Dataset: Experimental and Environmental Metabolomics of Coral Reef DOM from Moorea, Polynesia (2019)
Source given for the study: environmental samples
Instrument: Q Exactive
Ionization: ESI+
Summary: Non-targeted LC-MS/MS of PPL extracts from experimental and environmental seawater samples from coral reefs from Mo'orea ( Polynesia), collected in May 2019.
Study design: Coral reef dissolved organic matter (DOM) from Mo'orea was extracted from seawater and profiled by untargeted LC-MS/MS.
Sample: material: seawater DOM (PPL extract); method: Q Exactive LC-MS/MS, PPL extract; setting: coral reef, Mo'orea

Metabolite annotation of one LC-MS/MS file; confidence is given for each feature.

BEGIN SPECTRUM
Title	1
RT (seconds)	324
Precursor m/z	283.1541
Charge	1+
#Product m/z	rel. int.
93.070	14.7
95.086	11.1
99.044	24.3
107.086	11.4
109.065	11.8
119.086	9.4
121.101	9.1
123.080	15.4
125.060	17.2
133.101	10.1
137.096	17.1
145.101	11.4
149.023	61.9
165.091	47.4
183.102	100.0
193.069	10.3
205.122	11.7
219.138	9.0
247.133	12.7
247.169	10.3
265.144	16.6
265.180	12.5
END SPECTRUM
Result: Composition C15H23O5+; not identified further.
Peaks: m/z 265.144 C15H21O4+ loss of H2O; m/z 247.133 C15H19O3+ loss of 2 H2O; m/z 219.138 C14H19O2+ loss of CH2O2 + H2O; m/z 205.122 C13H17O2+ loss of C2H6O3; m/z 183.102 C10H15O3+ loss of C5H8O2; m/z 165.091 C10H13O2+ loss of C5H10O3; m/z 149.023 C8H5O3+ loss of C7H18O2; m/z 145.101 C11H13+ loss of C4H10O5; m/z 137.096 C9H13O+ loss of C6H10O4; m/z 133.101 C10H13+ loss of C5H10O5; m/z 125.060 C7H9O2+ loss of C8H14O3; m/z 123.080 C8H11O+ loss of C7H12O4; m/z 119.086 C9H11+ loss of C6H12O5; m/z 109.065 C7H9O+ loss of C8H14O4; m/z 107.086 C8H11+ loss of C7H12O5; m/z 99.044 C5H7O2+ loss of C10H16O3; m/z 95.086 C7H11+ loss of C8H12O5; m/z 93.070 C7H9+ loss of C8H14O5

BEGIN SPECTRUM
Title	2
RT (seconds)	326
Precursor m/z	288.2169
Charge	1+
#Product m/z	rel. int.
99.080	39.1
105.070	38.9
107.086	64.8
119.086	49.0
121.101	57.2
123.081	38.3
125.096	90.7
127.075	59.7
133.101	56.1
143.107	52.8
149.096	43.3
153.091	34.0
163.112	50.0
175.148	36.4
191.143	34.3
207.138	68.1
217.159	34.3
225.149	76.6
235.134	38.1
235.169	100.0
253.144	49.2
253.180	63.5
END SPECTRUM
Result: Ion C15H30NO4+, likely [M+NH4]+ of C15H26O4; structure open.
Peaks: m/z 253.180 C15H25O3+ loss of H2O + NH3; m/z 235.169 C15H23O2+ loss of 2 H2O + NH3; m/z 225.149 C13H21O3+ loss of C2H9NO; m/z 217.159 C15H21O+ loss of H9NO3; m/z 207.138 C13H19O2+ loss of C2H11NO2; m/z 191.143 C13H19O+ loss of C2H11NO3; m/z 175.148 C13H19+ loss of C2H11NO4; m/z 153.091 C9H13O2+ loss of C6H17NO2; m/z 149.096 C10H13O+ loss of C5H17NO3; m/z 143.107 C8H15O2+ loss of C7H15NO2; m/z 133.101 C10H13+ loss of C5H17NO4; m/z 127.075 C7H11O2+ loss of C8H19NO2; m/z 125.096 C8H13O+ loss of C7H17NO3; m/z 123.081 C8H11O+ loss of C7H19NO3; m/z 119.086 C9H11+ loss of C6H19NO4; m/z 107.086 C8H11+ loss of C7H19NO4; m/z 105.070 C8H9+ loss of C7H21NO4; m/z 99.080 C6H11O+ loss of C9H19NO3

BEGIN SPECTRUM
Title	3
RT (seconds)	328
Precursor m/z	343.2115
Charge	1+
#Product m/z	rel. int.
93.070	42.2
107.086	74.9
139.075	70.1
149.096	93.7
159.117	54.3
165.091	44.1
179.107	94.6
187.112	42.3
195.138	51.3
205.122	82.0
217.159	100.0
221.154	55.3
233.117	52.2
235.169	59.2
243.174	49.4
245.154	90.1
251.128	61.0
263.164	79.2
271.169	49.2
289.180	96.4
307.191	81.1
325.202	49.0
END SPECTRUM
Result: Composition C18H31O6+; not identified further.
Peaks: m/z 325.202 C18H29O5+ loss of H2O; m/z 307.191 C18H27O4+ loss of 2 H2O; m/z 289.180 C18H25O3+ loss of 3 H2O; m/z 271.169 C18H23O2+ loss of H8O4; m/z 263.164 C16H23O3+ loss of C2H8O3; m/z 245.154 C16H21O2+ loss of C2H10O4; m/z 243.174 C17H23O+ loss of CH8O5; m/z 235.169 C15H23O2+ loss of C3H8O4; m/z 221.154 C14H21O2+ loss of C4H10O4; m/z 217.159 C15H21O+ loss of C3H10O5; m/z 195.138 C12H19O2+ loss of C6H12O4; m/z 187.112 C13H15O+ loss of C5H16O5; m/z 179.107 C11H15O2+ loss of C7H16O4; m/z 165.091 C10H13O2+ loss of C8H18O4; m/z 159.117 C12H15+ loss of C6H16O6; m/z 149.096 C10H13O+ loss of C8H18O5; m/z 139.075 C8H11O2+; m/z 107.086 C8H11+; m/z 93.070 C7H9+

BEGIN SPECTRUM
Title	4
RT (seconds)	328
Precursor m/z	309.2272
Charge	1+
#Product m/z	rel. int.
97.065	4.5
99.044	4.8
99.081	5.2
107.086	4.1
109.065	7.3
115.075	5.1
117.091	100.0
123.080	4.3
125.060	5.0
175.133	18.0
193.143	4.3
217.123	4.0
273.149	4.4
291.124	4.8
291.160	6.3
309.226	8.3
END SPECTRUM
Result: Ion C15H33O6+, likely [M+H]+ of C15H32O6; structure open.
Peaks: m/z 309.226 C15H33O6+ precursor; m/z 193.143 C9H21O4+ loss of C6H12O2; m/z 175.133 C9H19O3+ loss of C6H14O3; m/z 125.060 C7H9O2+ loss of C8H24O4; m/z 123.080 C8H11O+ loss of C7H22O5; m/z 117.091 C6H13O2+ loss of C9H20O4; m/z 115.075 C6H11O2+ loss of C9H22O4; m/z 109.065 C7H9O+; m/z 107.086 C8H11+; m/z 99.081 C6H11O+; m/z 99.044 C5H7O2+; m/z 97.065 C6H9O+

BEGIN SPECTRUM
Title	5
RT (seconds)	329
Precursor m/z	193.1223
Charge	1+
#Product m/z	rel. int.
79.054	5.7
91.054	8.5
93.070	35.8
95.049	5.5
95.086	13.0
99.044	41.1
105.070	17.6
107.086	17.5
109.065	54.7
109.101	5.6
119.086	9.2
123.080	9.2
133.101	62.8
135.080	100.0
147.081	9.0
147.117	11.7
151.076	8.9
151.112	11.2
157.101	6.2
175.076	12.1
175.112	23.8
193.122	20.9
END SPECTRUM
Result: Composition C12H17O2+; not identified further.
Peaks: m/z 193.122 C12H17O2+ precursor; m/z 175.112 C12H15O+ loss of H2O; m/z 157.101 C12H13+ loss of 2 H2O; m/z 151.112 C10H15O+ loss of C2H2O; m/z 151.076 C9H11O2+ loss of C3H6; m/z 147.117 C11H15+ loss of CH2O2; m/z 147.081 C10H11O+ loss of C2H6O; m/z 135.080 C9H11O+ loss of C3H6O; m/z 133.101 C10H13+ loss of C2H4O2; m/z 123.080 C8H11O+ loss of C4H6O; m/z 119.086 C9H11+ loss of C3H6O2; m/z 109.101 C8H13+ loss of C4H4O2; m/z 109.065 C7H9O+ loss of C5H8O; m/z 107.086 C8H11+ loss of C4H6O2; m/z 105.070 C8H9+ loss of C4H8O2; m/z 99.044 C5H7O2+ loss of C7H10; m/z 95.086 C7H11+ loss of C5H6O2; m/z 95.049 C6H7O+ loss of C6H10O; m/z 93.070 C7H9+ loss of C5H8O2; m/z 91.054 C7H7+ loss of C5H10O2; m/z 79.054 C6H7+ loss of C6H10O2

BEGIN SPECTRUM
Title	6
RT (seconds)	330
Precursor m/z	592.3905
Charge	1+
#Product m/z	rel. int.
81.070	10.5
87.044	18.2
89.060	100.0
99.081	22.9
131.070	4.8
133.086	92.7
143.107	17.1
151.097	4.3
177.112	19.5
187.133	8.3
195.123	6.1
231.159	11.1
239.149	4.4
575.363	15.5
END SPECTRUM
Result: Ion C26H58NO13+, likely [M+NH4]+ of C26H54O13; structure open. Likely class: Organooxygen compounds.
Peaks: m/z 575.363 C26H55O13+ loss of NH3; m/z 239.149 C10H23O6+; m/z 231.159 C12H23O4+; m/z 195.123 C8H19O5+; m/z 187.133 C10H19O3+; m/z 177.112 C8H17O4+; m/z 151.097 C6H15O4+; m/z 143.107 C8H15O2+; m/z 133.086 C6H13O3+; m/z 131.070 C6H11O3+; m/z 99.081 C6H11O+; m/z 89.060 C4H9O2+; m/z 87.044 C4H7O2+; m/z 81.070 C6H9+

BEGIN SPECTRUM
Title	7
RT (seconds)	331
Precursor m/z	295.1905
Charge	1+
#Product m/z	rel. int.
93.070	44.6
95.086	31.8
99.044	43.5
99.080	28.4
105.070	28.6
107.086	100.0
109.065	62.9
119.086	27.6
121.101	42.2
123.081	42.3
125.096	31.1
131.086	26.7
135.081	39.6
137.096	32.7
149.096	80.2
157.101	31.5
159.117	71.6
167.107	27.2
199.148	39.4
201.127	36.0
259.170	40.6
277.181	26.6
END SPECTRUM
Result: Ion C17H27O4+, likely [M+H]+ of C17H26O4; structure open.
Peaks: m/z 201.127 C14H17O+ loss of C3H10O3; m/z 199.148 C15H19+ loss of C2H8O4; m/z 167.107 C10H15O2+ loss of C7H12O2; m/z 159.117 C12H15+ loss of C5H12O4; m/z 157.101 C12H13+ loss of C5H14O4; m/z 149.096 C10H13O+ loss of C7H14O3; m/z 137.096 C9H13O+ loss of C8H14O3; m/z 135.081 C9H11O+ loss of C8H16O3; m/z 131.086 C10H11+ loss of C7H16O4; m/z 125.096 C8H13O+ loss of C9H14O3; m/z 123.081 C8H11O+ loss of C9H16O3; m/z 119.086 C9H11+ loss of C8H16O4; m/z 109.065 C7H9O+ loss of C10H18O3; m/z 107.086 C8H11+ loss of C9H16O4; m/z 105.070 C8H9+ loss of C9H18O4; m/z 99.080 C6H11O+ loss of C11H16O3; m/z 99.044 C5H7O2+ loss of C12H20O2; m/z 95.086 C7H11+; m/z 93.070 C7H9+

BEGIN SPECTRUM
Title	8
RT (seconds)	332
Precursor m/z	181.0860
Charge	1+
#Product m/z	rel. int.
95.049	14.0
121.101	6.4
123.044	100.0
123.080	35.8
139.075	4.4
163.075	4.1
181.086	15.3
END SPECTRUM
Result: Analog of Vanillin (COc1cc(C=O)ccc1O); mass difference +28.0313, +C2H4. (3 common, 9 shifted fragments) So [M+H]+ of C10H12O3. Treat the relationship as a lead only.
Peaks: m/z 181.086 C10H13O3+ precursor; m/z 163.075 C10H11O2+ loss of H2O; m/z 139.075 C8H11O2+ loss of C2H2O; m/z 123.080 C8H11O+ loss of C2H2O2; m/z 123.044 C7H7O2+ loss of C3H6O; m/z 95.049 C6H7O+ loss of C4H6O2

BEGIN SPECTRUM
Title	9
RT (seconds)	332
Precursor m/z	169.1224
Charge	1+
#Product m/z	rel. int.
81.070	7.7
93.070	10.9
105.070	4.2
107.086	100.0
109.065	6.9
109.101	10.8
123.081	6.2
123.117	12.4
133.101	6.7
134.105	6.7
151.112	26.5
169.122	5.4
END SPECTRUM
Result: Composition C10H17O2+; not identified further.
Peaks: m/z 169.122 C10H17O2+ precursor; m/z 151.112 C10H15O+ loss of H2O; m/z 133.101 C10H13+ loss of 2 H2O; m/z 123.117 C9H15+ loss of CH2O2; m/z 123.081 C8H11O+ loss of C2H6O; m/z 109.101 C8H13+ loss of C2H4O2; m/z 109.065 C7H9O+ loss of C3H8O; m/z 107.086 C8H11+ loss of C2H6O2; m/z 105.070 C8H9+ loss of C2H8O2; m/z 93.070 C7H9+ loss of C3H8O2; m/z 81.070 C6H9+ loss of C4H8O2

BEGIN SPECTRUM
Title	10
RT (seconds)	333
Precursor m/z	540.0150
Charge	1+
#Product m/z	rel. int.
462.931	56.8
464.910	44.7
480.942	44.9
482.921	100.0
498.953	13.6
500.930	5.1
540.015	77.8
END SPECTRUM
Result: No annotation.

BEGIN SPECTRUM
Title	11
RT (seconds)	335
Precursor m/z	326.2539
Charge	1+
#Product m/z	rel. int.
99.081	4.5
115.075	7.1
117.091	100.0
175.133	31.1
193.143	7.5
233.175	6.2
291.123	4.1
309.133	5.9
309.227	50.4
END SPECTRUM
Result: Ion C15H36NO6+, likely [M+NH4]+ of C15H32O6; structure open. Likely class: Organooxygen compounds.
Peaks: m/z 309.227 C15H33O6+ loss of NH3; m/z 233.175 C12H25O4+ loss of C3H11NO2; m/z 193.143 C9H21O4+ loss of C6H15NO2; m/z 175.133 C9H19O3+ loss of C6H17NO3; m/z 117.091 C6H13O2+; m/z 115.075 C6H11O2+; m/z 99.081 C6H11O+

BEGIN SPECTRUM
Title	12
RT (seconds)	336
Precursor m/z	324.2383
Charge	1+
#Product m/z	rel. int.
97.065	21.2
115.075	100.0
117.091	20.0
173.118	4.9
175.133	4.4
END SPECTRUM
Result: Ion C15H34NO6+, likely [M+NH4]+ of C15H30O6; structure open.
Peaks: m/z 175.133 C9H19O3+ loss of C6H15NO3; m/z 173.118 C9H17O3+ loss of C6H17NO3; m/z 117.091 C6H13O2+; m/z 115.075 C6H11O2+; m/z 97.065 C6H9O+

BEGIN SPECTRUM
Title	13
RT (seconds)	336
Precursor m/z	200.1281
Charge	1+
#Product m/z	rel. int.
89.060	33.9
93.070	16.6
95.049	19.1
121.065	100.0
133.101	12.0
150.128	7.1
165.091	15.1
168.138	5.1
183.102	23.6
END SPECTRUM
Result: Composition C10H18NO3+; not identified further.
Peaks: m/z 183.102 C10H15O3+ loss of NH3; m/z 165.091 C10H13O2+ loss of H2O + NH3; m/z 121.065 C8H9O+ loss of C2H9NO2; m/z 95.049 C6H7O+ loss of C4H11NO2; m/z 93.070 C7H9+ loss of C3H9NO3; m/z 89.060 C4H9O2+ loss of C6H9NO

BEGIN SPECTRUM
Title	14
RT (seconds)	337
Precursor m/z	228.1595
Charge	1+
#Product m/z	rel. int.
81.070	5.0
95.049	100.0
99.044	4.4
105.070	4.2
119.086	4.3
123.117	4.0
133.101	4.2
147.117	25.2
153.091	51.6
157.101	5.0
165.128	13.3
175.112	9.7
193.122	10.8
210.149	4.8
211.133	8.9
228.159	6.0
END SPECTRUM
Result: Composition C12H22NO3+; not identified further.
Peaks: m/z 228.159 C12H22NO3+ precursor; m/z 211.133 C12H19O3+ loss of NH3; m/z 210.149 C12H20NO2+ loss of H2O; m/z 193.122 C12H17O2+ loss of H2O + NH3; m/z 175.112 C12H15O+ loss of 2 H2O + NH3; m/z 165.128 C11H17O+ loss of CH5NO2; m/z 157.101 C12H13+ loss of H9NO3; m/z 153.091 C9H13O2+ loss of C3H9NO; m/z 147.117 C11H15+ loss of CH7NO3; m/z 133.101 C10H13+ loss of C2H9NO3; m/z 123.117 C9H15+ loss of C3H7NO3; m/z 119.086 C9H11+ loss of C3H11NO3; m/z 105.070 C8H9+ loss of C4H13NO3; m/z 99.044 C5H7O2+ loss of C7H15NO; m/z 95.049 C6H7O+ loss of C6H15NO2; m/z 81.070 C6H9+ loss of C6H13NO3

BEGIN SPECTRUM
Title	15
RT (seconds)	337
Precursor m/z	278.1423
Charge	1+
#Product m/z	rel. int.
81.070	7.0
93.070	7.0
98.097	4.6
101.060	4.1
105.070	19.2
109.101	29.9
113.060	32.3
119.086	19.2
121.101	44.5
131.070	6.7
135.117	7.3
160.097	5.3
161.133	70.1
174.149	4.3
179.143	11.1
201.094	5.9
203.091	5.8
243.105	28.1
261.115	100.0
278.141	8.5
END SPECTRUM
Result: Ion C12H24NO4S+, likely [M+NH4]+ of C12H20O4S; structure open.
Peaks: m/z 278.141 C12H24NO4S+ precursor; m/z 261.115 C12H21O4S+ loss of NH3; m/z 243.105 C12H19O3S+ loss of H2O + NH3; m/z 201.094 C10H17O2S+ loss of C2H7NO2; m/z 179.143 C12H19O+ loss of H5NO3S; m/z 174.149 C9H20NO2+ loss of C3H4O2S; m/z 160.097 C7H14NO3+ loss of C5H10OS; m/z 135.117 C10H15+ loss of C2H9NO4S; m/z 131.070 C6H11O3+ loss of C6H13NOS; m/z 119.086 C9H11+ loss of C3H13NO4S; m/z 113.060 C6H9O2+ loss of C6H15NO2S; m/z 109.101 C8H13+ loss of C4H11NO4S; m/z 105.070 C8H9+ loss of C4H15NO4S; m/z 101.060 C5H9O2+ loss of C7H15NO2S; m/z 93.070 C7H9+ loss of C5H15NO4S; m/z 81.070 C6H9+ loss of C6H15NO4S

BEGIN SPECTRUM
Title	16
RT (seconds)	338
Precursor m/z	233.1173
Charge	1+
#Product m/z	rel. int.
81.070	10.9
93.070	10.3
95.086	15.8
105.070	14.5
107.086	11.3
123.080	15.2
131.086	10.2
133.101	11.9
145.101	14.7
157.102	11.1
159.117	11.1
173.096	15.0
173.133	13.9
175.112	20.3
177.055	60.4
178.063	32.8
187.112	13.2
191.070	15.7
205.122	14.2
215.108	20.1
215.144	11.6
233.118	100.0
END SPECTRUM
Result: Composition C14H17O3+; not identified further.
Peaks: m/z 233.118 C14H17O3+ precursor; m/z 205.122 C13H17O2+ loss of CO; m/z 191.070 C11H11O3+ loss of C3H6; m/z 187.112 C13H15O+ loss of CH2O2; m/z 178.063 C10H10O3+•; m/z 177.055 C10H9O3+ loss of C4H8; m/z 175.112 C12H15O+ loss of C2H2O2; m/z 173.096 C12H13O+ loss of C2H4O2; m/z 159.117 C12H15+ loss of C2H2O3; m/z 157.102 C12H13+ loss of C2H4O3; m/z 145.101 C11H13+ loss of C3H4O3; m/z 133.101 C10H13+ loss of C4H4O3; m/z 131.086 C10H11+ loss of C4H6O3; m/z 123.080 C8H11O+ loss of C6H6O2; m/z 107.086 C8H11+ loss of C6H6O3; m/z 105.070 C8H9+ loss of C6H8O3; m/z 95.086 C7H11+ loss of C7H6O3; m/z 93.070 C7H9+ loss of C7H8O3; m/z 81.070 C6H9+ loss of C8H8O3

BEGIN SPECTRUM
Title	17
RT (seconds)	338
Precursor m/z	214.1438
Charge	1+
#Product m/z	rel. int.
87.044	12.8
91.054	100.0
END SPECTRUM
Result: Composition C11H20NO3+; not identified further.
Peaks: m/z 91.054 C7H7+ loss of C4H13NO3; m/z 87.044 C4H7O2+ loss of C7H13NO

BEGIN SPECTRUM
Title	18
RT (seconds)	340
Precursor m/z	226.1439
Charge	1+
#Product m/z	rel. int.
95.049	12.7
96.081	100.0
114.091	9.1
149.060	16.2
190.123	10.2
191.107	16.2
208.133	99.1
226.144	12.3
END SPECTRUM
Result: Composition C12H20NO3+; not identified further.
Peaks: m/z 226.144 C12H20NO3+ precursor; m/z 208.133 C12H18NO2+ loss of H2O; m/z 191.107 C12H15O2+ loss of H2O + NH3; m/z 190.123 C12H16NO+ loss of 2 H2O; m/z 149.060 C9H9O2+ loss of C3H11NO; m/z 114.091 C6H12NO+ loss of C6H8O2; m/z 96.081 C6H10N+ loss of C6H10O3; m/z 95.049 C6H7O+ loss of C6H13NO2

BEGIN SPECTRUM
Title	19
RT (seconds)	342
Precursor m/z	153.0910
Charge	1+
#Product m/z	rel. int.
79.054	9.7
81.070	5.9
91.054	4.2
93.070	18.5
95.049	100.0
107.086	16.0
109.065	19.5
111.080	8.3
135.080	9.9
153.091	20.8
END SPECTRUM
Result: Composition C9H13O2+; not identified further. May be an in-source fragment.
Peaks: m/z 153.091 C9H13O2+ precursor; m/z 135.080 C9H11O+ loss of H2O; m/z 111.080 C7H11O+ loss of C2H2O; m/z 109.065 C7H9O+ loss of C2H4O; m/z 107.086 C8H11+ loss of CH2O2; m/z 95.049 C6H7O+ loss of C3H6O; m/z 93.070 C7H9+ loss of C2H4O2; m/z 91.054 C7H7+ loss of C2H6O2; m/z 81.070 C6H9+ loss of C3H4O2; m/z 79.054 C6H7+ loss of C3H6O2

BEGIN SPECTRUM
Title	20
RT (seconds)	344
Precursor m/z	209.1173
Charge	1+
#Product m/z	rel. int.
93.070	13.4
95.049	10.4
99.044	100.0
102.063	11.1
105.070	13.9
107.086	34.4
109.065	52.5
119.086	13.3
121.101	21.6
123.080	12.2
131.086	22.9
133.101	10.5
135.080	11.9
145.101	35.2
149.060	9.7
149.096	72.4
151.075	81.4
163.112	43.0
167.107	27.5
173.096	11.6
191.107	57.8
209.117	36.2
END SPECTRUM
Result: Composition C12H17O3+; not identified further.
Peaks: m/z 209.117 C12H17O3+ precursor; m/z 191.107 C12H15O2+ loss of H2O; m/z 173.096 C12H13O+ loss of 2 H2O; m/z 167.107 C10H15O2+ loss of C2H2O; m/z 163.112 C11H15O+ loss of CH2O2; m/z 151.075 C9H11O2+ loss of C3H6O; m/z 149.096 C10H13O+ loss of C2H4O2; m/z 149.060 C9H9O2+ loss of C3H8O; m/z 145.101 C11H13+ loss of CH2O2 + H2O; m/z 135.080 C9H11O+ loss of C3H6O2; m/z 133.101 C10H13+ loss of C2H4O3; m/z 131.086 C10H11+ loss of C2H6O3; m/z 123.080 C8H11O+ loss of C4H6O2; m/z 119.086 C9H11+ loss of C3H6O3; m/z 109.065 C7H9O+ loss of C5H8O2; m/z 107.086 C8H11+ loss of C4H6O3; m/z 105.070 C8H9+ loss of C4H8O3; m/z 99.044 C5H7O2+ loss of C7H10O; m/z 95.049 C6H7O+ loss of C6H10O2; m/z 93.070 C7H9+ loss of C5H8O3

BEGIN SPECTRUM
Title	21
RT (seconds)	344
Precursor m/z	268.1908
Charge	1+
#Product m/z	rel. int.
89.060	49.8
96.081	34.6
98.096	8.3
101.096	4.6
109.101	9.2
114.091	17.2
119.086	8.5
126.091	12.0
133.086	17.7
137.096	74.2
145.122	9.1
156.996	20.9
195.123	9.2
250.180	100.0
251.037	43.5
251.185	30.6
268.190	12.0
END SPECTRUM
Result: Composition C15H26NO3+; not identified further.
Peaks: m/z 268.190 C15H26NO3+ precursor; m/z 250.180 C15H24NO2+ loss of H2O; m/z 145.122 C8H17O2+ loss of C7H9NO; m/z 137.096 C9H13O+ loss of C6H13NO2; m/z 126.091 C7H12NO+ loss of C8H14O2; m/z 119.086 C9H11+ loss of C6H15NO3; m/z 114.091 C6H12NO+ loss of C9H14O2; m/z 109.101 C8H13+ loss of C7H13NO3; m/z 101.096 C6H13O+ loss of C9H13NO2; m/z 98.096 C6H12N+ loss of C9H14O3; m/z 96.081 C6H10N+ loss of C9H16O3

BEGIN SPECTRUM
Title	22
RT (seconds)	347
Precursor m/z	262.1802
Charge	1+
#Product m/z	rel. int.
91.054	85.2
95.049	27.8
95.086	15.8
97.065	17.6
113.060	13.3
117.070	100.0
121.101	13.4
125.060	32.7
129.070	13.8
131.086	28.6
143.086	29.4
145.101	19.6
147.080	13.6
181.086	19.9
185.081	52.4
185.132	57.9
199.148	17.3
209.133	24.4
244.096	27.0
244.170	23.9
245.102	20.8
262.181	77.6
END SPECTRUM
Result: Composition C16H24NO2+; not identified further.
Peaks: m/z 262.181 C16H24NO2+ precursor; m/z 244.170 C16H22NO+ loss of H2O; m/z 209.133 C16H17+ loss of 2 H2O + NH3; m/z 199.148 C15H19+ loss of CH5NO2; m/z 185.132 C14H17+ loss of C2H7NO2; m/z 147.080 C10H11O+ loss of C6H13NO; m/z 145.101 C11H13+ loss of C5H11NO2; m/z 143.086 C11H11+ loss of C5H13NO2; m/z 131.086 C10H11+ loss of C6H13NO2; m/z 129.070 C10H9+ loss of C6H15NO2; m/z 125.060 C7H9O2+ loss of C9H15N; m/z 117.070 C9H9+ loss of C7H15NO2; m/z 113.060 C6H9O2+ loss of C10H15N; m/z 97.065 C6H9O+ loss of C10H15NO; m/z 95.086 C7H11+ loss of C9H13NO2; m/z 95.049 C6H7O+ loss of C10H17NO; m/z 91.054 C7H7+ loss of C9H17NO2

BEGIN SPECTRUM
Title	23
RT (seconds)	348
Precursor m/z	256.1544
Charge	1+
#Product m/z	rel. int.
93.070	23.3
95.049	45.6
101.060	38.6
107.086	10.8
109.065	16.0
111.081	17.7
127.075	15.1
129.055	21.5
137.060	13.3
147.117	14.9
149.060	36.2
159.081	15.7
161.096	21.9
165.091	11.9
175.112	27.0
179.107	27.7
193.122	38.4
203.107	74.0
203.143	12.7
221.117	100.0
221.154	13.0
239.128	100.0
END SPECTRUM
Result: Composition C13H22NO4+; not identified further.
Peaks: m/z 239.128 C13H19O4+ loss of NH3; m/z 221.117 C13H17O3+ loss of H2O + NH3; m/z 203.107 C13H15O2+ loss of 2 H2O + NH3; m/z 193.122 C12H17O2+ loss of CH5NO2; m/z 179.107 C11H15O2+ loss of C2H7NO2; m/z 175.112 C12H15O+ loss of CH7NO3; m/z 165.091 C10H13O2+ loss of C3H9NO2; m/z 161.096 C11H13O+ loss of C2H9NO3; m/z 159.081 C11H11O+ loss of C2H11NO3; m/z 147.117 C11H15+ loss of C2H7NO4; m/z 137.060 C8H9O2+ loss of C5H13NO2; m/z 129.055 C6H9O3+ loss of C7H13NO; m/z 127.075 C7H11O2+ loss of C6H11NO2; m/z 111.081 C7H11O+ loss of C6H11NO3; m/z 109.065 C7H9O+ loss of C6H13NO3; m/z 107.086 C8H11+ loss of C5H11NO4; m/z 101.060 C5H9O2+ loss of C8H13NO2; m/z 95.049 C6H7O+ loss of C7H15NO3; m/z 93.070 C7H9+ loss of C6H13NO4

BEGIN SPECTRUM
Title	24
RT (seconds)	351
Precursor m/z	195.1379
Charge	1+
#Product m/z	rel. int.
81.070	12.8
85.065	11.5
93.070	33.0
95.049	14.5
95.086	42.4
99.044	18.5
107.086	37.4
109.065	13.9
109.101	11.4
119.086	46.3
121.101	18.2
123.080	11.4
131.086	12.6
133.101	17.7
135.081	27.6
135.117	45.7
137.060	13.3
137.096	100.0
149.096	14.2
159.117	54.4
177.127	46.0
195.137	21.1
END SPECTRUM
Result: Composition C12H19O2+; not identified further.
Peaks: m/z 195.137 C12H19O2+ precursor; m/z 177.127 C12H17O+ loss of H2O; m/z 159.117 C12H15+ loss of 2 H2O; m/z 149.096 C10H13O+ loss of C2H6O; m/z 137.096 C9H13O+ loss of C3H6O; m/z 137.060 C8H9O2+ loss of C4H10; m/z 135.117 C10H15+ loss of C2H4O2; m/z 135.081 C9H11O+ loss of C3H8O; m/z 133.101 C10H13+ loss of C2H6O2; m/z 131.086 C10H11+ loss of C2H8O2; m/z 123.080 C8H11O+ loss of C4H8O; m/z 119.086 C9H11+ loss of C3H8O2; m/z 109.101 C8H13+ loss of C4H6O2; m/z 109.065 C7H9O+ loss of C5H10O; m/z 107.086 C8H11+ loss of C4H8O2; m/z 99.044 C5H7O2+ loss of C7H12; m/z 95.086 C7H11+ loss of C5H8O2; m/z 95.049 C6H7O+ loss of C6H12O; m/z 93.070 C7H9+ loss of C5H10O2; m/z 85.065 C5H9O+ loss of C7H10O; m/z 81.070 C6H9+ loss of C6H10O2

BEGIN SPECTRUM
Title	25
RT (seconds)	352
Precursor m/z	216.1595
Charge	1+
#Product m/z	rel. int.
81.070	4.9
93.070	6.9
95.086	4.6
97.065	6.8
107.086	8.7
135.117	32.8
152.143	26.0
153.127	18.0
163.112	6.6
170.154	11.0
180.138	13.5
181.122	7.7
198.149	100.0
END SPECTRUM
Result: Ion C11H22NO3+, likely [M+H]+ of C11H21NO3; structure open.
Peaks: m/z 198.149 C11H20NO2+ loss of H2O; m/z 181.122 C11H17O2+ loss of H2O + NH3; m/z 180.138 C11H18NO+ loss of 2 H2O; m/z 170.154 C10H20NO+ loss of CH2O2; m/z 163.112 C11H15O+ loss of 2 H2O + NH3; m/z 153.127 C10H17O+ loss of CH5NO2; m/z 152.143 C10H18N+ loss of CH2O2 + H2O; m/z 135.117 C10H15+ loss of CH7NO3; m/z 107.086 C8H11+ loss of C3H11NO3; m/z 97.065 C6H9O+ loss of C5H13NO2; m/z 95.086 C7H11+ loss of C4H11NO3; m/z 93.070 C7H9+ loss of C4H13NO3; m/z 81.070 C6H9+ loss of C5H13NO3
Structure candidates for C11H21NO3 [M+H]+, most likely first: 19% 11-amino-11-oxoundecanoic acid, NC(=O)CCCCCCCCCC(=O)O (in silico); 3% 11-amino-2-oxoundecanoic acid, NCCCCCCCCCC(=O)C(=O)O; 78% none of these
